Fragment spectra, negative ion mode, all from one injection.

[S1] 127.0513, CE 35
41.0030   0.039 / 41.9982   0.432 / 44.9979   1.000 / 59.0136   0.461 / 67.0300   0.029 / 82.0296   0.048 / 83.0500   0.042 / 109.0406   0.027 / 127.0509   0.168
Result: Composition C5H7N2O2-; not identified further. Confidence 0.99. Eluted at 11.8 min.
Fragment ions: 127.0509 = precursor; 82.0296 = C4H4NO- (CH3NO lost); 59.0136 = C2H3O2- (C3H4N2 lost); 44.9979 = CHO2- (C4H6N2 lost); 41.9982 = CNO- (C4H7NO lost)

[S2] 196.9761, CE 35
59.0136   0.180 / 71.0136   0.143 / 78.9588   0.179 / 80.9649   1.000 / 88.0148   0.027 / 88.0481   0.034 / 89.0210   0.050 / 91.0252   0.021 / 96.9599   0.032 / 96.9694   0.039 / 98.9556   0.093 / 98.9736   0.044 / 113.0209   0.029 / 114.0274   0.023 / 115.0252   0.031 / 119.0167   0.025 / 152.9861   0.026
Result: C4H5O7S-; most likely C4H6O7S as [M-H]-. No structure assigned. Confidence 0.99. Eluted at 12.8 min.
Fragment ions: 80.9649 = HO3S-; 71.0136 = C3H3O2-; 59.0136 = C2H3O2-
Chance of each structure for C4H6O7S [M-H]-: 20% Sulfosuccinic acid, O=C(O)CC(C(=O)O)S(=O)(=O)O; 80% not listed

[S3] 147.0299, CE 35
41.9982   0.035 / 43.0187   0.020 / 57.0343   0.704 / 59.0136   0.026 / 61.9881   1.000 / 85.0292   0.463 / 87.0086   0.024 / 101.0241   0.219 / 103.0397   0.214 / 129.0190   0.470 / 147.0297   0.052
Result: Putatively 2-Hydroxyglutaric acid (C5H8O5, [M-H]-): O=C(O)CCC(O)C(=O)O Isomers are not excluded. (Hydroxy acids and derivatives). Eluted at 12.1 min.
Fragment ions: 147.0297 = precursor; 129.0190 = C5H5O4- (H2O lost); 103.0397 = C4H7O3- (CO2 lost); 101.0241 = C4H5O3- (CH2O2 lost); 85.0292 = C4H5O2- (CH2O3 lost); 57.0343 = C3H5O- (C2H2O4 lost)

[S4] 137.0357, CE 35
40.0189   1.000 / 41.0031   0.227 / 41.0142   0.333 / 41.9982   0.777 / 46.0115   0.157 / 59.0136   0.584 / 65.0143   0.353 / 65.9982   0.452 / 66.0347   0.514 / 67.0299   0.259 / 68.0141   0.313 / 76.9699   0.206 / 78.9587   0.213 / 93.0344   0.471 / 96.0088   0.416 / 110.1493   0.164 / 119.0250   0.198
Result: Composition C6H5N2O2-; not identified further. Confidence 1.00. Eluted at 15.1 min.
Fragment ions: 96.0088 = C4H2NO2- (C2H3N lost); 68.0141 = C3H2NO- (C3H3NO lost); 67.0299 = C3H3N2- (C3H2O2 lost); 66.0347 = C4H4N- (C2HNO2 lost); 65.9982 = C3NO- (C3H5NO lost); 65.0143 = C3HN2- (C3H4O2 lost); 59.0136 = C2H3O2- (C4H2N2 lost); 41.9982 = CNO- (C5H5NO lost); 41.0031 = C2HO- (C4H4N2O lost); 40.0189 = C2H2N- (C4H3NO2 lost)

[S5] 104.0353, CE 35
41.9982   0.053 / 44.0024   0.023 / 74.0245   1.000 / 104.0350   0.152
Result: Composition C3H6NO3-; not identified further. Class: Carboxylic acids and derivatives. Confidence 1.00. Eluted at 12.0 min.
Fragment ions: 104.0350 = precursor; 74.0245 = C2H4NO2- (CH2O lost); 41.9982 = CNO- (C2H6O2 lost)

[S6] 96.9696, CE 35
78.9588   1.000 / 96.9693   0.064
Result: Composition H2O4P-; not identified further. Possibly formed in the source. Confidence 0.97. Eluted at 12.7 min.
Fragment ions: 96.9693 = precursor; 78.9588 = O3P- (H2O lost)

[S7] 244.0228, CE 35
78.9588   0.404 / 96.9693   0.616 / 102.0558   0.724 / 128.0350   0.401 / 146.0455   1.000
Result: Tentative composition C5H11NO8P-. Class: Carboxylic acids and derivatives. Confidence 0.72. Eluted at 12.4 min.
Fragment ions: 146.0455 = C5H8NO4- (H3PO4 lost); 128.0350 = C5H6NO3-; 102.0558 = C4H8NO2-; 96.9693 = H2O4P-; 78.9588 = O3P-

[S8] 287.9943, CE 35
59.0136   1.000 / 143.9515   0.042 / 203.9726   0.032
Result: Not annotated. Eluted at 14.4 min.

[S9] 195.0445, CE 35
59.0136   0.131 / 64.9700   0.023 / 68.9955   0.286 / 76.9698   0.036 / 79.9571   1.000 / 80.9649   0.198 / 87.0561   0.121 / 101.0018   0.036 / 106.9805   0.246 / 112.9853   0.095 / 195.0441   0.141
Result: C5H11N2O4S-; most likely C5H12N2O4S as [M-H]-. No structure assigned. Confidence 0.99. Eluted at 11.1 min.
Fragment ions: 195.0441 = precursor; 106.9805 = C2H3O3S- (C3H8N2O lost); 87.0561 = C3H7N2O-; 80.9649 = HO3S-; 59.0136 = C2H3O2-
Chance of each structure for C5H12N2O4S [M-H]-: 30% 2-(2-aminopropanoylamino)ethanesulfonic acid, CC(N)C(=O)NCCS(=O)(=O)O; 4% CCCN(CCS(=O)(=O)O)N=O (in silico); 66% not listed

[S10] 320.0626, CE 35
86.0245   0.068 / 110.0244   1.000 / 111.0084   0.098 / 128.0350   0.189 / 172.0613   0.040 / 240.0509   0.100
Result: C11H14NO10-; most likely C11H15NO10 as [M-H]-. No structure assigned. Class: Carboxylic acids and derivatives. Confidence 1.00. Eluted at 12.8 min.
Fragment ions: 240.0509 = C10H10NO6- (CH4O4 lost); 172.0613 = C7H10NO4-; 128.0350 = C5H6NO3-; 111.0084 = C5H3O3-; 110.0244 = C5H4NO2-; 86.0245 = C3H4NO2-
Chance of each structure for C11H15NO10 [M-H]-: 47% O=C(O)CCC(NC(=O)CC(O)(CC(=O)O)C(=O)O)C(=O)O; 30% O=C(O)CCC(NC(=O)C(O)(CC(=O)O)CC(=O)O)C(=O)O; 23% not listed

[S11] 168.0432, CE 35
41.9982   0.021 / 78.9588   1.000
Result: C4H11NO4P-; most likely C4H12NO4P as [M-H]-. No structure assigned. Class: Organic phosphoric acids and derivatives. Confidence 0.96. Eluted at 13.4 min.
Fragment ions: 78.9588 = O3P- (C4H11NO lost)
Chance of each structure for C4H12NO4P [M-H]-: 37% Demanyl phosphate, CN(C)CCOP(=O)(O)O; 4% (2-amino-2-methylpropyl) dihydrogen phosphate, CC(C)(N)COP(=O)(O)O; 3% 2-aminoethyl ethyl hydrogen phosphate, CCOP(=O)(O)OCCN (in silico); 56% not listed

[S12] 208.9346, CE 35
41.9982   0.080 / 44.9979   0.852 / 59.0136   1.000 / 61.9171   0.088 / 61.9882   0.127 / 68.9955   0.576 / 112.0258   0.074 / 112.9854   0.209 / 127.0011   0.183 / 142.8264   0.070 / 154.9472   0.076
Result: Not annotated. Eluted at 11.4 min.

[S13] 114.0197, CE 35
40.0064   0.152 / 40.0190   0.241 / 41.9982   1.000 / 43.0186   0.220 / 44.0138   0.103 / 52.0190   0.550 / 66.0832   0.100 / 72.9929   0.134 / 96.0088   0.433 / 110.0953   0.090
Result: C4H4NO3-; most likely C4H5NO3 as [M-H]-. No structure assigned. Confidence 0.98. Eluted at 15.1 min.
Fragment ions: 96.0088 = C4H2NO2- (H2O lost); 72.9929 = C2HO3- (C2H3N lost); 52.0190 = C3H2N- (CH2O3 lost); 44.0138 = CH2NO- (C3H2O2 lost); 43.0186 = C2H3O- (C2HNO2 lost); 41.9982 = CNO- (C3H4O2 lost); 40.0190 = C2H2N- (C2H2O3 lost)
Chance of each structure for C4H5NO3 [M-H]-: 14% 3-cyano-2-hydroxypropanoic acid, N#CCC(O)C(=O)O (in silico); 3% N=C1CC(O)C(=O)O1 (in silico); 83% not listed

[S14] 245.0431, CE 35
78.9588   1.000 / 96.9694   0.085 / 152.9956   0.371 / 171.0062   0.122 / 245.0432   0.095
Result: Composition C6H14O8P-; not identified further. Confidence 1.00. Eluted at 11.6 min.
Fragment ions: 245.0432 = precursor; 171.0062 = C3H8O6P- (C3H6O2 lost); 152.9956 = C3H6O5P- (C3H8O3 lost); 96.9694 = H2O4P-; 78.9588 = O3P-

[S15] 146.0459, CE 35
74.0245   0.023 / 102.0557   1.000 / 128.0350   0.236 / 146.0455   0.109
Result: Composition C5H8NO4-; not identified further. Class: Carboxylic acids and derivatives. Confidence 1.00. Eluted at 12.4 min.
Fragment ions: 146.0455 = precursor; 128.0350 = C5H6NO3- (H2O lost); 102.0557 = C4H8NO2- (CO2 lost)

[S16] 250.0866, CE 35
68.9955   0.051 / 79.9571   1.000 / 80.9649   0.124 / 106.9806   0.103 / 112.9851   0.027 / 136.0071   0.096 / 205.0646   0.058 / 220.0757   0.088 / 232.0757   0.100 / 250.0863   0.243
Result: C8H16N3O4S-; most likely C8H17N3O4S as [M-H]-. No structure assigned. Confidence 0.89. Eluted at 11.0 min.
Fragment ions: 250.0863 = precursor; 232.0757 = C8H14N3O3S- (H2O lost); 220.0757 = C7H14N3O3S- (CH2O lost); 205.0646 = C7H13N2O3S- (CH3NO lost); 136.0071 = C3H6NO3S-; 106.9806 = C2H3O3S-; 80.9649 = HO3S-
Chance of each structure for C8H17N3O4S [M-H]-: 14% NC(=O)CN1CCN(CCS(=O)(=O)O)CC1 (in silico); 3% CN1C=CN(CCCC(NO)S(=O)(=O)O)C1; 83% not listed

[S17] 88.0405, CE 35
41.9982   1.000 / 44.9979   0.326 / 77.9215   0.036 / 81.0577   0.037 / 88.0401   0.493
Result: Composition C3H6NO2-; not identified further. Confidence 1.00. Eluted at 11.3 min.
Fragment ions: 88.0401 = precursor; 44.9979 = CHO2- (C2H5N lost); 41.9982 = CNO- (C2H6O lost)
Chance of each structure for C3H7NO2 [M-H]-: 30% Lactamide, CC(O)C(N)=O; 5% Alanine, CC(N)C(=O)O; 65% not listed

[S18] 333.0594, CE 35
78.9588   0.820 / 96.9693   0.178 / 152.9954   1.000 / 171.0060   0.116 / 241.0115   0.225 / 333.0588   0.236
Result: C9H18O11P-; most likely C9H19O11P as [M-H]-. No structure assigned. Confidence 0.99. Eluted at 12.8 min.
Fragment ions: 333.0588 = precursor; 241.0115 = C6H10O8P- (C3H8O3 lost); 171.0060 = C3H8O6P-; 152.9954 = C3H6O5P-; 96.9693 = H2O4P-; 78.9588 = O3P-
Chance of each structure for C9H19O11P [M-H]-: 38% Glycerylphosphoinositol, O=P(O)(OCC(O)CO)OC1C(O)C(O)C(O)C(O)C1O; 5% O=P(O)(OCC(O)CO)OC1OC(CO)C(O)C(O)C1O; 3% O=P(O)(OC(CO)CO)OC1C(O)C(O)C(O)C(O)C1O (in silico); 54% not listed

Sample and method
Organism: Homo sapiens
Instrument: Thermo Orbitrap Fusion Lumos Tribrid
Preparation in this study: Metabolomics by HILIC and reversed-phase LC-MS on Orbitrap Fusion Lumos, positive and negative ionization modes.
Run details: material: CAR-T cells; health: leukemia, short-term responder to CD19 CAR T therapy; treatment: untreated control; method: HILIC negative mode
Project: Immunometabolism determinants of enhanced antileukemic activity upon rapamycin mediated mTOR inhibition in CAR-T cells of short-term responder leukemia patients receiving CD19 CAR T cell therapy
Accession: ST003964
